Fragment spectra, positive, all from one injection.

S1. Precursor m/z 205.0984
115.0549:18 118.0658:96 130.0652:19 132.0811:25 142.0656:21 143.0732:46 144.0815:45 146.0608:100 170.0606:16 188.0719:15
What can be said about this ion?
[M+H]+, C11H12N2O2, NC(Cc1c[nH]c2ccccc12)C(=O)O, Tryptophan [level 2]. RT 0.9 min.
Peak assignments: m/z 115.0549 C9H7+; m/z 118.0658 C8H8N+ from *c1c[nH]c2ccccc12; m/z 130.0652 C9H8N+ indolylmethyl (quinolinium); m/z 132.0811 C9H10N+ from *Cc1c[nH]c2ccccc12; m/z 142.0656 C10H8N+; m/z 144.0815 C10H10N+; m/z 146.0608 C9H8NO+; m/z 170.0606 C11H8NO+; m/z 188.0719 C11H10NO2+

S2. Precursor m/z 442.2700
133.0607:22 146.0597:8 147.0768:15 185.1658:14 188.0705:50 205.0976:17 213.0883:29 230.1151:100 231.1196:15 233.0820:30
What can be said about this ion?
C20H36N5O6+; most likely C20H35N5O6 as [M+H]+. No structure assigned. Confidence 0.95. RT 1.0 min.
Peak assignments: m/z 133.0607 C4H9N2O3+; m/z 146.0597 C9H8NO+; m/z 147.0768 C5H11N2O3+; m/z 185.1658 C10H21N2O+; m/z 188.0705 C11H10NO2+; m/z 205.0976 C11H13N2O2+; m/z 213.0883 C9H13N2O4+; m/z 230.1151 C9H16N3O4+

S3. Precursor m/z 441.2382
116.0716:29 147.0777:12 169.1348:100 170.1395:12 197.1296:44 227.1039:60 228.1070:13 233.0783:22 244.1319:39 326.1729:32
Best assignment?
C20H33N4O7+; most likely C20H32N4O7 as [M+H]+. No structure assigned. Confidence 0.98. RT 1.1 min.
Peak assignments: m/z 116.0716 C5H10NO2+; m/z 147.0777 C5H11N2O3+; m/z 169.1348 C9H17N2O+; m/z 197.1296 C10H17N2O2+; m/z 227.1039 C10H15N2O4+; m/z 233.0783 C8H13N2O6+; m/z 326.1729 C15H24N3O5+
Structure candidates for C20H32N4O7 [M+H]+, most likely first: CC(C)C(NC(=O)C1CCCN1)C(=O)NC(CCC(=O)O)C(=O)N1CCCC1C(=O)O (in silico) 14%; other 86%

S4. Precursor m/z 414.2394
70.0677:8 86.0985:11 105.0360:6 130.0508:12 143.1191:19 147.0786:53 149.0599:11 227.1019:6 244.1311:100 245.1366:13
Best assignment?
C18H32N5O6+; most likely C18H31N5O6 as [M+H]+. No structure assigned. Confidence 0.98. RT 1.3 min.
Peak assignments: m/z 86.0985 C5H12N+; m/z 130.0508 C5H8NO3+; m/z 143.1191 C7H15N2O+; m/z 149.0599 C9H9O2+; m/z 227.1019 C10H15N2O4+
Structure candidates for C18H31N5O6 [M+H]+, most likely first: CCC(C)C(NC(=O)CN)C(=O)N1CCCC1C(=O)NC(CCC(N)=O)C(=O)O (in silico) 11%; CC(C)CC(NC(=O)CN)C(=O)N1CCCC1C(=O)NC(CCC(N)=O)C(=O)O (in silico) 5%; other 84%

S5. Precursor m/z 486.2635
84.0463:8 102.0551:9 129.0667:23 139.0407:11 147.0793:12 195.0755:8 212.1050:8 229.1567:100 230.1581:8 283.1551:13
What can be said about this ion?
C21H36N5O8+; most likely C21H35N5O8 as [M+H]+. No structure assigned. Confidence 0.93. RT 1.6 min.
Peak assignments: m/z 84.0463 C4H6NO+; m/z 102.0551 C4H8NO2+; m/z 129.0667 C5H9N2O2+; m/z 139.0407 C7H7O3+; m/z 283.1551 C15H23O5+
Structure candidates for C21H35N5O8 [M+H]+, most likely first: CCC(C)C(NC(=O)C1CCCN1C(=O)C(CCC(N)=O)NC(=O)C(N)CCC(=O)O)C(=O)O (in silico) 5%; CC(C)CC(NC(=O)C1CCCN1C(=O)C(CCC(N)=O)NC(=O)C(N)CCC(=O)O)C(=O)O (in silico) 5%; other 90%

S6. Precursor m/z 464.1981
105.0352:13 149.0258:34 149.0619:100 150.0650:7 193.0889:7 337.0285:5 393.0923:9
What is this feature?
The ion is C23H30NO9+. Likely class: Benzene and substituted derivatives. Confidence 1.00. RT 5.2 min.
Peak assignments: m/z 105.0352 C7H5O+; m/z 149.0619 C9H9O2+

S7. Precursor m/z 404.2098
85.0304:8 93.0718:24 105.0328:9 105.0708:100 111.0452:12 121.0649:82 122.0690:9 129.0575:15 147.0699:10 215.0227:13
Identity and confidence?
C22H30NO6+; most likely C22H26O6 as [M+NH4]+. No structure assigned. Confidence 0.93. RT 5.4 min.
Peak assignments: m/z 85.0304 C4H5O2+; m/z 93.0718 C7H9+; m/z 105.0328 C7H5O+; m/z 105.0708 C8H9+; m/z 111.0452 C6H7O2+; m/z 121.0649 C8H9O+
Structure candidates for C22H26O6 [M+NH4]+, most likely first: Cc1ccc(C2OC3COC(c4ccc(C)cc4)OC3C(C(O)CO)O2)cc1 47%; Cc1ccc(C2OCC(C(O)C(O)C3COC(c4ccc(C)cc4)O3)O2)cc1 9%; Cc1ccccc1C1OC2COC(c3ccccc3C)OC2C(C(O)CO)O1 4%; Cc1ccc(C2OCC(C3OC(c4ccc(C)cc4)OC3C(O)CO)O2)cc1 3%; other 37%

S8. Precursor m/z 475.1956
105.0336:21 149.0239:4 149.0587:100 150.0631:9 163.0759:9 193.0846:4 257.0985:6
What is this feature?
The ion is C25H31O9+. Likely class: Benzene and substituted derivatives. Another ion of the same compound would help confirm this. Confidence 0.94. RT 5.7 min.
Peak assignments: m/z 105.0336 C7H5O+; m/z 149.0239 C8H5O3+; m/z 149.0587 C9H9O2+; m/z 163.0759 C10H11O2+; m/z 193.0846 C11H13O3+; m/z 257.0985 C19H13O+

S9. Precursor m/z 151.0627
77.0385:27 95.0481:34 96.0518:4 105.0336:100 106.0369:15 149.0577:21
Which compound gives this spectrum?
C6H7N4O+; most likely C6H6N4O as [M+H]+. No structure assigned. Confidence 0.91. RT 6.0 min.

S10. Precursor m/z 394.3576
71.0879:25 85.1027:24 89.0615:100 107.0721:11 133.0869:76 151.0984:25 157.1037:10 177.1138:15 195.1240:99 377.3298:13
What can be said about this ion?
C21H48NO5+; most likely C21H44O5 as [M+NH4]+. No structure assigned. Likely class: Organooxygen compounds. Confidence 0.94. RT 7.6 min.
Peak assignments: m/z 85.1027 C6H13+; m/z 107.0721 C4H11O3+; m/z 151.0984 C6H15O4+; m/z 195.1240 C8H19O5+; m/z 377.3298 C21H45O5+
Structure candidates for C21H44O5 [M+NH4]+, most likely first: 2-[2-[2-(2-tridecoxyethoxy)ethoxy]ethoxy]ethanol, CCCCCCCCCCCCCOCCOCCOCCOCCO 13%; 2-[2-[2-(2-tridecan-7-yloxyethoxy)ethoxy]ethoxy]ethanol, CCCCCCC(CCCCCC)OCCOCCOCCOCCO 6%; CCCCCCCCCCCC(C)OCCOCCOCCOCCO (in silico) 4%; other 77%

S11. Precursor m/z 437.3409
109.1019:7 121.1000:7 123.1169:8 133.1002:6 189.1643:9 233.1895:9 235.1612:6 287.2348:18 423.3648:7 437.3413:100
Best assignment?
The ion is C30H45O2+. Confidence 0.96. RT 9.0 min.
Peak assignments: m/z 109.1019 C8H13+; m/z 121.1000 C9H13+; m/z 123.1169 C9H15+; m/z 133.1002 C10H13+; m/z 189.1643 C14H21+; m/z 233.1895 C16H25O+; m/z 287.2348 C20H31O+; m/z 437.3413 C30H45O2+ precursor

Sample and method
Organism or sample type: Homo sapiens
Mass spectrometer: maXis
Preparation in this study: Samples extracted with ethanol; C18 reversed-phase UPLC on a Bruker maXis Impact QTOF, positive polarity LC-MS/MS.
Clinical group: healthy late preterm infant
Method: C18 RP-UPLC maXis Impact positive mode
Material: oral cavity swab
Keywords: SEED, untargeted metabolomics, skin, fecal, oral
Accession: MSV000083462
